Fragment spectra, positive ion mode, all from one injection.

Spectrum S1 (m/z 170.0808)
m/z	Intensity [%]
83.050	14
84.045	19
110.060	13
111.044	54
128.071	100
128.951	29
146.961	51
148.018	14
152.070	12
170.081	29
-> The ion is C8H12NO3+. Confidence 1.00. Observed at 5.0 min.
Peaks:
- 170.081 C8H12NO3+ (precursor)
- 152.070 C8H10NO2+ loss of H2O
- 128.071 C6H10NO2+ loss of C2H2O
- 111.044 C6H7O2+ loss of C2H5NO
- 110.060 C6H8NO+ loss of C2H4O2
- 84.045 C4H6NO+ loss of C4H6O2
- 83.050 C5H7O+ loss of C3H5NO2

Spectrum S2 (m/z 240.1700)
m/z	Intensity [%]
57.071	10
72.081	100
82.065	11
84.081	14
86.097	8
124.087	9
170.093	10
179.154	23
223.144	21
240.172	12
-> The ion is C12H22N3O2+. Confidence 0.96. Observed at 5.0 min.
Peaks:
- 240.172 C12H22N3O2+ (precursor)
- 223.144 C12H19N2O2+ loss of NH3
- 179.154 C11H19N2+ loss of CH3NO2
- 170.093 C7H12N3O2+ loss of C5H10
- 124.087 C6H10N3+ loss of C6H12O2
- 86.097 C5H12N+ loss of C7H10N2O2
- 84.081 C5H10N+ loss of C7H12N2O2
- 82.065 C5H8N+ loss of C7H14N2O2
- 72.081 C4H10N+ loss of C8H12N2O2
- 57.071 C4H9+ loss of C8H13N3O2

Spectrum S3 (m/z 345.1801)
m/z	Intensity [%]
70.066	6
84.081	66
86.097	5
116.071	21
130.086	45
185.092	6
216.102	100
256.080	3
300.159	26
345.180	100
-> The ion is C19H25N2O4+. Confidence 0.97. Observed at 5.0 min.
Peaks:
- 345.180 C19H25N2O4+ (precursor)
- 300.159 C18H22NO3+ loss of CH3NO
- 216.102 C13H14NO2+ loss of C6H11NO2
- 185.092 C8H13N2O3+ loss of C11H12O
- 130.086 C6H12NO2+
- 116.071 C5H10NO2+
- 86.097 C5H12N+
- 84.081 C5H10N+
- 70.066 C4H8N+

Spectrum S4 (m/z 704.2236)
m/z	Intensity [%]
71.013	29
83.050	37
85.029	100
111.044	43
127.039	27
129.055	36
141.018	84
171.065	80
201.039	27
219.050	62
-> Ion C26H42NO21+, likely [M+NH4]+ of C26H38O21; structure open. Confidence 0.96. Observed at 5.0 min.
Peaks:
- 219.050 C8H11O7+
- 201.039 C8H9O6+
- 171.065 C8H11O4+
- 141.018 C6H5O4+
- 129.055 C6H9O3+
- 127.039 C6H7O3+
- 111.044 C6H7O2+
- 85.029 C4H5O2+
- 83.050 C5H7O+
- 71.013 C3H3O2+

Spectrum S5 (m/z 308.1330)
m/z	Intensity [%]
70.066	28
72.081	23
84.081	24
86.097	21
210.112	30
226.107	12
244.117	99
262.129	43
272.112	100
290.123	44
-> Ion C12H22NO8+, likely [M+H]+ of C12H21NO8; structure open. Likely class: Carboxylic acids and derivatives. Confidence 0.94. Observed at 5.0 min.
Peaks:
- 290.123 C12H20NO7+ loss of H2O
- 272.112 C12H18NO6+ loss of 2 H2O
- 262.129 C11H20NO6+ loss of CH2O2
- 244.117 C11H18NO5+ loss of CH2O2 + H2O
- 226.107 C11H16NO4+ loss of CH6O4
- 210.112 C11H16NO3+ loss of CH6O5
- 86.097 C5H12N+
- 84.081 C5H10N+
- 72.081 C4H10N+
- 70.066 C4H8N+

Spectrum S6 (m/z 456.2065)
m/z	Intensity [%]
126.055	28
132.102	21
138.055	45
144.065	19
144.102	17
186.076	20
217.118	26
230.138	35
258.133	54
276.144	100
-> Ion C18H34NO12+, likely [M+H]+ of C18H33NO12; structure open. Confidence 0.94. Observed at 5.1 min.
Ranked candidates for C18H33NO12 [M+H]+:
- CC(C)CC(NCC1(O)OCC(O)C(OC2OC(CO)C(O)C(O)C2O)C1O)C(=O)O, p=18%
- CC(C)CC(NCC1(O)OC(CO)C(OC2OC(CO)C(O)C(O)C2O)C1O)C(=O)O, p=5%
- CC(C)CC(N)C(=O)OC1C(OC2(CO)OC(CO)C(O)C2O)OC(CO)C(O)C1O (in silico), p=4%
- CC(C)CC(N)C(=O)OC1C(O)C(CO)OC(OC2OC(CO)C(O)C(O)C2O)C1O, p=4%
- other, p=69%
Peaks:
- 276.144 C12H22NO6+ loss of C6H12O6
- 258.133 C12H20NO5+ loss of C6H14O7
- 230.138 C11H20NO4+
- 186.076 C8H12NO4+
- 144.102 C7H14NO2+
- 144.065 C6H10NO3+
- 138.055 C7H8NO2+
- 132.102 C6H14NO2+
- 126.055 C6H8NO2+

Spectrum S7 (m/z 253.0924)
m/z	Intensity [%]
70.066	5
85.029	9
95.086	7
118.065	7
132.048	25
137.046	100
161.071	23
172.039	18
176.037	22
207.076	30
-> Ion C10H13N4O4+, likely [M+H]+ of C10H12N4O4; structure open. Confidence 0.94. Observed at 5.1 min.
Ranked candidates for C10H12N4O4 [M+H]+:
- Deoxyinosine, O=c1[nH]cnc2c1ncn2C1CC(O)C(CO)O1, p=17%
- other, p=83%
Peaks:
- 161.071 C9H9N2O+ loss of CH4N2O3
- 137.046 C5H5N4O+ loss of C5H8O3
- 118.065 C8H8N+ loss of C2H5N3O4
- 95.086 C7H11+ loss of C3H2N4O4
- 85.029 C4H5O2+ loss of C6H8N4O2
- 70.066 C4H8N+ loss of C6H5N3O4

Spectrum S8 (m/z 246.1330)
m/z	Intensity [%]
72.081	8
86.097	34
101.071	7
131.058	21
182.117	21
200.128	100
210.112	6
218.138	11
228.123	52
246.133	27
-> The ion is C11H20NO5+. Likely class: Carboxylic acids and derivatives. Confidence 1.00. Observed at 5.1 min.
Peaks:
- 246.133 C11H20NO5+ (precursor)
- 228.123 C11H18NO4+ loss of H2O
- 218.138 C10H20NO4+ loss of CO
- 210.112 C11H16NO3+ loss of 2 H2O
- 200.128 C10H18NO3+ loss of CH2O2
- 182.117 C10H16NO2+ loss of CH2O2 + H2O
- 86.097 C5H12N+ loss of C6H8O5
- 72.081 C4H10N+ loss of C7H10O5

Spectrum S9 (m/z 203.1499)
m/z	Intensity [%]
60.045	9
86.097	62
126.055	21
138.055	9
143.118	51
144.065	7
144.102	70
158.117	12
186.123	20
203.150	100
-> Ion C8H19N4O2+, likely [M+H]+ of C8H18N4O2; structure open. Likely class: Carboxylic acids and derivatives. Confidence 0.71. Observed at 5.1 min.
Ranked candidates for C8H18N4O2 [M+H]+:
- COCC(=O)NCCCCNC(=N)N (in silico), p=16%
- CC(O)C(=O)NCCCCNC(=N)N (in silico), p=4%
- other, p=80%
Peaks:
- 203.150 C8H19N4O2+ (precursor)
- 186.123 C8H16N3O2+ loss of NH3
- 144.102 C7H14NO2+ loss of CH5N3
- 143.118 C7H15N2O+ loss of CH4N2O
- 86.097 C5H12N+ loss of C3H7N3O2
- 60.045 C2H6NO+ loss of C6H13N3O

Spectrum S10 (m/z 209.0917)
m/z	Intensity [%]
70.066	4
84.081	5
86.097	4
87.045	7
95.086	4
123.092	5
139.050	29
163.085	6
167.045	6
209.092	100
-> Ion C10H13N2O3+, likely [M+H]+ of C10H12N2O3; structure open. Confidence 0.82. Observed at 5.1 min.
Ranked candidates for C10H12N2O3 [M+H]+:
- 2-(butanoylamino)pyridine-3-carboxylic acid, CCCC(=O)Nc1ncccc1C(=O)O, p=24%
- O=C(C=Cc1c[nH]cn1)OCC=CCO (in silico), p=14%
- other, p=62%
Peaks:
- 209.092 C10H13N2O3+ (precursor)
- 167.045 C7H7N2O3+ loss of C3H6
- 139.050 C6H7N2O2+ loss of C4H6O
- 123.092 C7H11N2+ loss of C3H2O3
- 95.086 C7H11+ loss of C3H2N2O3
- 87.045 C4H7O2+ loss of C6H6N2O
- 84.081 C5H10N+ loss of C5H3NO3
- 70.066 C4H8N+ loss of C6H5NO3

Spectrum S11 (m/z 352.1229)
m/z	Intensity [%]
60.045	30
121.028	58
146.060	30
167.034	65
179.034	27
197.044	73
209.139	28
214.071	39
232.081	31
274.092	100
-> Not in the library, but it fragments like Aceneuramic acid (CC(=O)NC(C(O)CC(=O)C(=O)O)C(O)C(O)C(O)CO) offset by +42.0106 = +C2H2O. Ion C13H22NO10+, neutral C13H21NO10. The formula is firmer than the structure. Observed at 5.1 min.
Peaks:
- 274.092 C11H16NO7+ loss of C2H6O3
- 232.081 C9H14NO6+ loss of C4H8O4
- 214.071 C9H12NO5+ loss of C4H10O5
- 179.034 C9H7O4+ loss of C4H15NO6
- 167.034 C8H7O4+ loss of C5H15NO6
- 121.028 C7H5O2+
- 60.045 C2H6NO+

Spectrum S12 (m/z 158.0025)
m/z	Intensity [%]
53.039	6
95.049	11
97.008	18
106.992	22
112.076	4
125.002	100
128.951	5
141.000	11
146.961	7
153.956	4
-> No annotation. Observed at 5.1 min.

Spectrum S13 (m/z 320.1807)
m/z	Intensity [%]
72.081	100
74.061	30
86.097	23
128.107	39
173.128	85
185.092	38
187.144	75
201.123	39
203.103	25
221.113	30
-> Ion C13H26N3O6+, likely [M+H]+ of C13H25N3O6; structure open. Likely class: Polypeptides. Confidence 0.97. Observed at 5.2 min.
Ranked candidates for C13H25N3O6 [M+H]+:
- Val-Thr-Thr, CC(C)C(N)C(=O)NC(C(=O)NC(C(=O)O)C(C)O)C(C)O, p=48%
- other, p=52%
Peaks:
- 221.113 C8H17N2O5+ loss of C5H9NO
- 203.103 C8H15N2O4+ loss of C5H11NO2
- 201.123 C9H17N2O3+ loss of C4H9NO3
- 187.144 C9H19N2O2+ loss of C4H7NO4
- 185.092 C8H13N2O3+ loss of C5H13NO3
- 173.128 C8H17N2O2+ loss of C5H9NO4
- 128.107 C7H14NO+ loss of C6H12N2O5
- 86.097 C5H12N+
- 74.061 C3H8NO+
- 72.081 C4H10N+

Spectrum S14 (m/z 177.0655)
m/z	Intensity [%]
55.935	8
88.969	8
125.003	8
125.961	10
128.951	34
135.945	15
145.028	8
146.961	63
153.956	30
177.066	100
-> No annotation. Observed at 5.2 min.

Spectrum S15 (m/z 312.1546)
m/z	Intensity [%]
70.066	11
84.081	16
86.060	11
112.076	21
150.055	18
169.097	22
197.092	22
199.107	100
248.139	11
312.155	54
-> Tentative composition C14H22N3O5+. Confidence 0.89. Observed at 5.2 min.
Ranked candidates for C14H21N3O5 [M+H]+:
- CC(=O)N1CCCC1C(=O)NCC(=O)N1CCCC1C(=O)O, p=14%
- other, p=86%
Peaks:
- 312.155 C14H22N3O5+ (precursor)
- 248.139 C13H18N3O2+ loss of CH2O2 + H2O
- 199.107 C9H15N2O3+ loss of C5H7NO2
- 197.092 C9H13N2O3+ loss of C5H9NO2
- 169.097 C8H13N2O2+ loss of C6H9NO3
- 150.055 C8H8NO2+ loss of C6H14N2O3
- 112.076 C6H10NO+
- 86.060 C4H8NO+
- 84.081 C5H10N+
- 70.066 C4H8N+

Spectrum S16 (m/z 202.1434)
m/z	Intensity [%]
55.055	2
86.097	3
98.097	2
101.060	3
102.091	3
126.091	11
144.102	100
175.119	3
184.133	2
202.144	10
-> Level 3: related to the [M+H]+ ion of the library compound, CCC(C)C(NC(C)CC(C)=O)C(=O)O, with -CH2 (-14.0157 Da). So [M+H]+ of C10H19NO3. Treat the relationship as a lead only. Observed at 5.2 min.
Peaks:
- 202.144 C10H20NO3+ (precursor)
- 184.133 C10H18NO2+ loss of H2O
- 144.102 C7H14NO2+ loss of C3H6O
- 126.091 C7H12NO+ loss of C3H8O2
- 102.091 C5H12NO+ loss of C5H8O2
- 101.060 C5H9O2+ loss of C5H11NO
- 98.097 C6H12N+ loss of C4H8O3
- 86.097 C5H12N+ loss of C5H8O3
- 55.055 C4H7+ loss of C6H13NO3

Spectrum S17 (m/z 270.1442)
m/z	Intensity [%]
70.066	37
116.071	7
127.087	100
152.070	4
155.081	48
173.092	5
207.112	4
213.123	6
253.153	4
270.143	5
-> The ion is C12H20N3O4+. Confidence 1.00. Observed at 5.2 min.
Peaks:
- 270.143 C12H20N3O4+ (precursor)
- 213.123 C10H17N2O3+ loss of C2H3NO
- 207.112 C11H15N2O2+ loss of CH5NO2
- 173.092 C7H13N2O3+ loss of C5H7NO
- 155.081 C7H11N2O2+ loss of C5H9NO2
- 127.087 C6H11N2O+ loss of C6H9NO3
- 116.071 C5H10NO2+ loss of C7H10N2O2
- 70.066 C4H8N+

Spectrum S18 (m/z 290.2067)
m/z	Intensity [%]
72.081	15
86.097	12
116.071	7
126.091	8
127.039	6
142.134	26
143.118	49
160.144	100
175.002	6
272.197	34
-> Ion C13H28N3O4+, likely [M+H]+ of C13H27N3O4; structure open. Likely class: Carboxylic acids and derivatives. Confidence 0.98. Observed at 5.2 min.
Ranked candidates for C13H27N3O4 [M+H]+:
- CC(C)(CO)C(O)C(=O)NCCC(=O)NCCCCN (in silico), p=17%
- other, p=83%
Peaks:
- 272.197 C13H26N3O3+ loss of H2O
- 160.144 C7H18N3O+ loss of C6H10O3
- 143.118 C7H15N2O+ loss of C6H13NO3
- 142.134 C7H16N3+ loss of C6H12O4
- 127.039 C6H7O3+ loss of C7H21N3O
- 126.091 C7H12NO+ loss of C6H16N2O3
- 116.071 C5H10NO2+ loss of C8H18N2O2
- 86.097 C5H12N+
- 72.081 C4H10N+

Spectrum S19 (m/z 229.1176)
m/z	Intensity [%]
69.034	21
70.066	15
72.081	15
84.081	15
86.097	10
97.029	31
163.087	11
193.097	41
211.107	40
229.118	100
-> The ion is C10H17N2O4+. Confidence 0.93. Observed at 5.3 min.
Peaks:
- 229.118 C10H17N2O4+ (precursor)
- 211.107 C10H15N2O3+ loss of H2O
- 193.097 C10H13N2O2+ loss of 2 H2O
- 163.087 C9H11N2O+ loss of CH6O3
- 97.029 C5H5O2+ loss of C5H12N2O2
- 86.097 C5H12N+ loss of C5H5NO4
- 84.081 C5H10N+ loss of C5H7NO4
- 72.081 C4H10N+ loss of C6H7NO4
- 70.066 C4H8N+ loss of C6H9NO4
- 69.034 C4H5O+ loss of C6H12N2O3

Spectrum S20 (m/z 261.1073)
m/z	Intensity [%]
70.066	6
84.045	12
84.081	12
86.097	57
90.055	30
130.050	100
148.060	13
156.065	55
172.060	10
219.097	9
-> Ion C10H17N2O6+, likely [M+H]+ of C10H16N2O6; structure open. Likely class: Carboxylic acids and derivatives. Confidence 0.94. Observed at 5.3 min.
Ranked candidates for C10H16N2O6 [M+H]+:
- CC(=O)NC(CCC(=O)NC(C)C(=O)O)C(=O)O (in silico), p=18%
- other, p=82%
Peaks:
- 219.097 C8H15N2O5+ loss of C2H2O
- 172.060 C7H10NO4+ loss of C3H7NO2
- 156.065 C7H10NO3+ loss of C3H7NO3
- 148.060 C5H10NO4+ loss of C5H7NO2
- 130.050 C5H8NO3+ loss of C5H9NO3
- 90.055 C3H8NO2+ loss of C7H9NO4
- 86.097 C5H12N+ loss of C5H5NO6
- 84.081 C5H10N+ loss of C5H7NO6
- 84.045 C4H6NO+ loss of C6H11NO5
- 70.066 C4H8N+ loss of C6H9NO6

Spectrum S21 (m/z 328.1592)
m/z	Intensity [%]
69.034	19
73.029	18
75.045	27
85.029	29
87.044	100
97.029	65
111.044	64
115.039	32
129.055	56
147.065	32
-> Ion C12H26NO9+, likely [M+NH4]+ of C12H22O9; structure open. Confidence 0.95. Observed at 5.3 min.
Peaks:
- 147.065 C6H11O4+ loss of C6H15NO5
- 129.055 C6H9O3+ loss of C6H17NO6
- 115.039 C5H7O3+
- 111.044 C6H7O2+
- 97.029 C5H5O2+
- 87.044 C4H7O2+
- 85.029 C4H5O2+
- 75.045 C3H7O2+
- 73.029 C3H5O2+
- 69.034 C4H5O+

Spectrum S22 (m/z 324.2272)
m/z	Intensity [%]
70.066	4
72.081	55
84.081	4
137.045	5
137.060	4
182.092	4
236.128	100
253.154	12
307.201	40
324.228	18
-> Ion C17H30N3O3+, likely [M+H]+ of C17H29N3O3; structure open. Likely class: Phenols. Confidence 0.96. Observed at 5.3 min.
Ranked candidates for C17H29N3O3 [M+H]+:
- COc1cc(CCC(=O)NCCCNCCCCN)ccc1O (in silico), p=19%
- COc1cc(CCC(=O)NCCCCNCCCN)ccc1O (in silico), p=3%
- other, p=78%
Peaks:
- 324.228 C17H30N3O3+ (precursor)
- 307.201 C17H27N2O3+ loss of NH3
- 253.154 C13H21N2O3+ loss of C4H9N
- 236.128 C13H18NO3+ loss of C4H12N2
- 182.092 C8H12N3O2+ loss of C9H18O
- 137.060 C8H9O2+ loss of C9H21N3O
- 84.081 C5H10N+
- 72.081 C4H10N+

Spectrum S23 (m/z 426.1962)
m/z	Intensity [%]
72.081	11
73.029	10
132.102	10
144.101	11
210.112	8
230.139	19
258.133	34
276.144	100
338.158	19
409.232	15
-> The ion is C17H32NO11+. Confidence 1.00. Observed at 5.3 min.
Peaks:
- 276.144 C12H22NO6+ loss of C5H10O5
- 258.133 C12H20NO5+ loss of C5H12O6
- 230.139 C11H20NO4+ loss of C6H12O7
- 210.112 C11H16NO3+
- 144.101 C7H14NO2+
- 132.102 C6H14NO2+
- 73.029 C3H5O2+
- 72.081 C4H10N+

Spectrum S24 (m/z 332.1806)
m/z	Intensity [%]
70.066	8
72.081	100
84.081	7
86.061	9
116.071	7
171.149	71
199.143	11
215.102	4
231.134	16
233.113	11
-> Ion C14H26N3O6+, likely [M+H]+ of C14H25N3O6; structure open. Likely class: Polypeptides. Confidence 0.96. Observed at 5.3 min.
Ranked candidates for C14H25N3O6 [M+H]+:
- Val-Val-Asp, CC(C)C(N)C(=O)NC(C(=O)NC(CC(=O)O)C(=O)O)C(C)C, p=48%
- other, p=52%
Peaks:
- 233.113 C9H17N2O5+ loss of C5H9NO
- 231.134 C10H19N2O4+ loss of C4H7NO2
- 199.143 C10H19N2O2+ loss of C4H7NO4
- 171.149 C9H19N2O+ loss of C5H7NO5
- 116.071 C5H10NO2+
- 86.061 C4H8NO+
- 84.081 C5H10N+
- 72.081 C4H10N+
- 70.066 C4H8N+

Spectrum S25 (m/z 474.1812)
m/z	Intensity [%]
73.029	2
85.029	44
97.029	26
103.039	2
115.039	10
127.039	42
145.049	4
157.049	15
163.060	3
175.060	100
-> Ion C17H32NO14+, likely [M+NH4]+ of C17H28O14; structure open. Confidence 0.94. Observed at 5.3 min.
Peaks:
- 175.060 C7H11O5+
- 157.049 C7H9O4+
- 127.039 C6H7O3+
- 115.039 C5H7O3+
- 97.029 C5H5O2+
- 85.029 C4H5O2+

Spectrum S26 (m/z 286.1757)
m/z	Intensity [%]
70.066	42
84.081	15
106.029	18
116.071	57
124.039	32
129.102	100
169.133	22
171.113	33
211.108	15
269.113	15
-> Ion C13H24N3O4+, likely [M+H]+ of C13H23N3O4; structure open. Likely class: Carboxylic acids and derivatives. Confidence 0.94. Observed at 5.3 min.
Ranked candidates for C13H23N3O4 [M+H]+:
- NCCCCCC(=O)NCC(=O)N1CCCC1C(=O)O, p=17%
- CC(=O)NC(CCCCN)C(=O)N1CCCC1C(=O)O (in silico), p=7%
- other, p=76%
Peaks:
- 211.108 C10H15N2O3+ loss of C3H9NO
- 171.113 C8H15N2O2+ loss of C5H9NO2
- 169.133 C9H17N2O+ loss of C4H7NO3
- 129.102 C6H13N2O+ loss of C7H11NO3
- 124.039 C6H6NO2+ loss of C7H18N2O2
- 116.071 C5H10NO2+ loss of C8H14N2O2
- 106.029 C6H4NO+ loss of C7H20N2O3
- 84.081 C5H10N+
- 70.066 C4H8N+

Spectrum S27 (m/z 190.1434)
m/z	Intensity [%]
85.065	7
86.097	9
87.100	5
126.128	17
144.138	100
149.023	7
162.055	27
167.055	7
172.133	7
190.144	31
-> Ion C9H20NO3+, likely [M+H]+ of C9H19NO3; structure open. Confidence 0.95. Observed at 5.4 min.
Ranked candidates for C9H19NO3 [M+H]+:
- 2-(2-hydroxypropylamino)-3-methylpentanoic acid, CCC(C)C(NCC(C)O)C(=O)O, p=18%
- 2-(2-hydroxypropylamino)hexanoic acid, CCCCC(NCC(C)O)C(=O)O, p=13%
- 2-(2-hydroxypropylamino)-4-methylpentanoic acid, CC(C)CC(NCC(C)O)C(=O)O, p=4%
- other, p=65%
Peaks:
- 190.144 C9H20NO3+ (precursor)
- 172.133 C9H18NO2+ loss of H2O
- 144.138 C8H18NO+ loss of CH2O2
- 126.128 C8H16N+ loss of CH2O2 + H2O
- 86.097 C5H12N+ loss of C4H8O3
- 85.065 C5H9O+ loss of C4H11NO2

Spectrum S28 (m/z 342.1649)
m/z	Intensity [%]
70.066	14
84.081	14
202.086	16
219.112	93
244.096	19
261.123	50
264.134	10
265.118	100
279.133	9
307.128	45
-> Ion C15H24N3O6+; neutral C15H23N3O6, RDBE 6; structure open. Observed at 5.4 min.
Peaks:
- 307.128 C15H19N2O5+ loss of H2O + NH3
- 279.133 C14H19N2O4+ loss of CH5NO2
- 265.118 C13H17N2O4+ loss of C2H7NO2
- 264.134 C13H18N3O3+ loss of C2H6O3
- 261.123 C14H17N2O3+ loss of CH7NO3
- 244.096 C14H14NO3+ loss of CH10N2O3
- 219.112 C12H15N2O2+ loss of C3H9NO4
- 202.086 C12H12NO2+ loss of C3H12N2O4
- 84.081 C5H10N+
- 70.066 C4H8N+

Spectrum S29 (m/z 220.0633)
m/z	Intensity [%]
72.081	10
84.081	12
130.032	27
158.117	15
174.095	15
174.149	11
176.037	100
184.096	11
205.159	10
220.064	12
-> Ion C8H14NO4S+, likely [M+H]+ of C8H13NO4S; structure open. Confidence 0.80. Observed at 5.4 min.
Peaks:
- 220.064 C8H14NO4S+ (precursor)
- 176.037 C6H10NO3S+ loss of C2H4O
- 130.032 C5H8NOS+ loss of C3H6O3
- 84.081 C5H10N+ loss of C3H4O4S
- 72.081 C4H10N+ loss of C4H4O4S

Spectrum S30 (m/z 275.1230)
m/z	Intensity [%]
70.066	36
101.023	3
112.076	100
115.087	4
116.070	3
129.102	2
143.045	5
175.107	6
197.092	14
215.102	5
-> Ion C11H19N2O6+, likely [M+H]+ of C11H18N2O6; structure open. Likely class: Carboxylic acids and derivatives. Confidence 0.99. Observed at 5.4 min.
Ranked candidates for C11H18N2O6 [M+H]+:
- CC(=O)NCCCC(NC(=O)CCC(=O)O)C(=O)O (in silico), p=19%
- CC(=O)NC(CCCNC(=O)CCC(=O)O)C(=O)O (in silico), p=5%
- other, p=76%
Peaks:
- 215.102 C9H15N2O4+ loss of C2H4O2
- 197.092 C9H13N2O3+ loss of C2H6O3
- 175.107 C7H15N2O3+ loss of C4H4O3
- 143.045 C5H7N2O3+ loss of C6H12O3
- 112.076 C6H10NO+ loss of C5H9NO5
- 70.066 C4H8N+

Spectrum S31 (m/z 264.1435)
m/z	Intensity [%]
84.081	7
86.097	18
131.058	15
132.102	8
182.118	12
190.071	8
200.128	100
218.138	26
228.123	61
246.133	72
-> Level 3: related to the [M+H]+ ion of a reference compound, CC(C)CC(NC(C=O)C(O)C(O)C(O)CO)C(=O)O, with -CH2O (-30.0106 Da). That gives C11H21NO6 ([M+H]+). The formula is firmer than the structure. Observed at 5.4 min.
Peaks:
- 246.133 C11H20NO5+ loss of H2O
- 228.123 C11H18NO4+ loss of 2 H2O
- 218.138 C10H20NO4+ loss of CH2O2
- 200.128 C10H18NO3+ loss of CH2O2 + H2O
- 190.071 C7H12NO5+ loss of C4H10O
- 182.118 C10H16NO2+ loss of CH6O4
- 132.102 C6H14NO2+ loss of C5H8O4
- 86.097 C5H12N+ loss of C6H10O6

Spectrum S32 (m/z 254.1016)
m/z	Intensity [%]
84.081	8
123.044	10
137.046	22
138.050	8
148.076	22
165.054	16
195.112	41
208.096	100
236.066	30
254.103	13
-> Ion C12H16NO5+, likely [M+H]+ of C12H15NO5; structure open. Likely class: Carboxylic acids and derivatives. Confidence 0.93. Observed at 5.4 min.
Ranked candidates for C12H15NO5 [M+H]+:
- 2-(2-carboxyethylamino)-3-(4-hydroxyphenyl)propanoic acid, O=C(O)CCNC(Cc1ccc(O)cc1)C(=O)O, p=14%
- COCC(=O)NC(Cc1ccc(O)cc1)C(=O)O, p=9%
- 1-carboxyethyltyrosine, CC(NC(Cc1ccc(O)cc1)C(=O)O)C(=O)O, p=8%
- COC(=O)CNC(Cc1ccc(O)cc1)C(=O)O, p=6%
- N-Lactoyl-tyrosine (N-Lac-Tyr), CC(O)C(=O)NC(Cc1ccc(O)cc1)C(=O)O, p=5%
- other, p=58%
Peaks:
- 254.103 C12H16NO5+ (precursor)
- 208.096 C11H14NO3+ loss of CH2O2
- 165.054 C9H9O3+ loss of C3H7NO2
- 148.076 C9H10NO+ loss of C3H6O4
- 123.044 C7H7O2+ loss of C5H9NO3
- 84.081 C5H10N+ loss of C7H6O5

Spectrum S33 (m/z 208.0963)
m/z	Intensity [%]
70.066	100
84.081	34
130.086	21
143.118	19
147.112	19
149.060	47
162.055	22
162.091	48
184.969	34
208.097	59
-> The ion is C11H14NO3+. Confidence 0.99. Observed at 5.4 min.
Peaks:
- 208.097 C11H14NO3+ (precursor)
- 162.091 C10H12NO+ loss of CH2O2
- 162.055 C9H8NO2+ loss of C2H6O
- 149.060 C9H9O2+ loss of C2H5NO
- 84.081 C5H10N+ loss of C6H4O3
- 70.066 C4H8N+ loss of C7H6O3

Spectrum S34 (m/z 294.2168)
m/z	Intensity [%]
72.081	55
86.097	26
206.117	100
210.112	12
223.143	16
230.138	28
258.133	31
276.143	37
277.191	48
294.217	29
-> Ion C16H28N3O2+, likely [M+H]+ of C16H27N3O2; structure open. Confidence 0.94. Observed at 5.4 min.
Ranked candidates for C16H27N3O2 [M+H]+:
- NCCCCNCCCNC(=O)CCc1ccc(O)cc1 (in silico), p=9%
- NCCCNCCCCNC(=O)CCc1ccc(O)cc1 (in silico), p=3%
- other, p=88%
Peaks:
- 294.217 C16H28N3O2+ (precursor)
- 277.191 C16H25N2O2+ loss of NH3
- 223.143 C12H19N2O2+ loss of C4H9N
- 206.117 C12H16NO2+ loss of C4H12N2
- 86.097 C5H12N+
- 72.081 C4H10N+

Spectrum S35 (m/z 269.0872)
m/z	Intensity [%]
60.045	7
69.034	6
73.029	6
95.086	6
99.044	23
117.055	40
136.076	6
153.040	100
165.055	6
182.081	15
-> Ion C10H13N4O5+, likely [M+H]+ of C10H12N4O5; structure open. Confidence 0.94. Observed at 5.4 min.
Peaks:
- 182.081 C9H12NO3+ loss of CHN3O2
- 153.040 C5H5N4O2+ loss of C5H8O3
- 136.076 C8H10NO+ loss of C2H3N3O4
- 117.055 C5H9O3+ loss of C5H4N4O2
- 99.044 C5H7O2+ loss of C5H6N4O3
- 95.086 C7H11+ loss of C3H2N4O5
- 73.029 C3H5O2+ loss of C7H8N4O3
- 69.034 C4H5O+
- 60.045 C2H6NO+

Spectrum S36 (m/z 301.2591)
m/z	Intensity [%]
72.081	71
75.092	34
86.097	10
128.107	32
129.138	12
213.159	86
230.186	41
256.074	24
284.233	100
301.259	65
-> Ion C15H33N4O2+, likely [M+H]+ of C15H32N4O2; structure open. Likely class: Carboxylic acids and derivatives. Confidence 0.97. Observed at 5.4 min.
Peaks:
- 301.259 C15H33N4O2+ (precursor)
- 284.233 C15H30N3O2+ loss of NH3
- 230.186 C11H24N3O2+ loss of C4H9N
- 213.159 C11H21N2O2+ loss of C4H12N2
- 129.138 C7H17N2+ loss of C8H16N2O2
- 128.107 C7H14NO+ loss of C8H19N3O
- 86.097 C5H12N+
- 75.092 C3H11N2+
- 72.081 C4H10N+

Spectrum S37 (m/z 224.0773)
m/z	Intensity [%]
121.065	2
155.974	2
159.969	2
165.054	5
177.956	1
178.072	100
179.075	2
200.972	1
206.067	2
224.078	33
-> Ion C8H10N5O3+, likely [M+H]+ of C8H9N5O3; structure open. Confidence 0.96. Observed at 5.4 min.
Ranked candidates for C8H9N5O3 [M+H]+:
- 2-[(6-oxo-1,7-dihydropurin-2-yl)amino]propanoic acid, CC(Nc1nc2nc[nH]c2c(=O)[nH]1)C(=O)O, p=49%
- N2-Carboxyethyl-guanine, O=C(O)CCNc1nc2nc[nH]c2c(=O)[nH]1, p=8%
- other, p=43%
Peaks:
- 224.078 C8H10N5O3+ (precursor)
- 178.072 C7H8N5O+ loss of CH2O2

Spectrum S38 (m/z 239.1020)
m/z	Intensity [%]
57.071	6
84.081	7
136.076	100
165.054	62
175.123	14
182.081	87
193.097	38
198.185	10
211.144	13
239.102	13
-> Level 3: C11H14N2O4 | [M+H]+ | Gly-Tyr or isomer | NCC(O)=NC(Cc1ccc(O)cc1)C(=O)O. Compound class: Organic acids and derivatives > Carboxylic acids and derivatives. Observed at 5.4 min.
Peaks:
- 239.102 C11H15N2O4+ (precursor)
- 193.097 C10H13N2O2+ loss of CH2O2
- 182.081 C9H12NO3+ loss of C2H3NO
- 165.054 C9H9O3+ loss of C2H6N2O
- 136.076 C8H10NO+ loss of C3H5NO3

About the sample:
Species: Mus musculus
Treatment: high-fat diet
Title: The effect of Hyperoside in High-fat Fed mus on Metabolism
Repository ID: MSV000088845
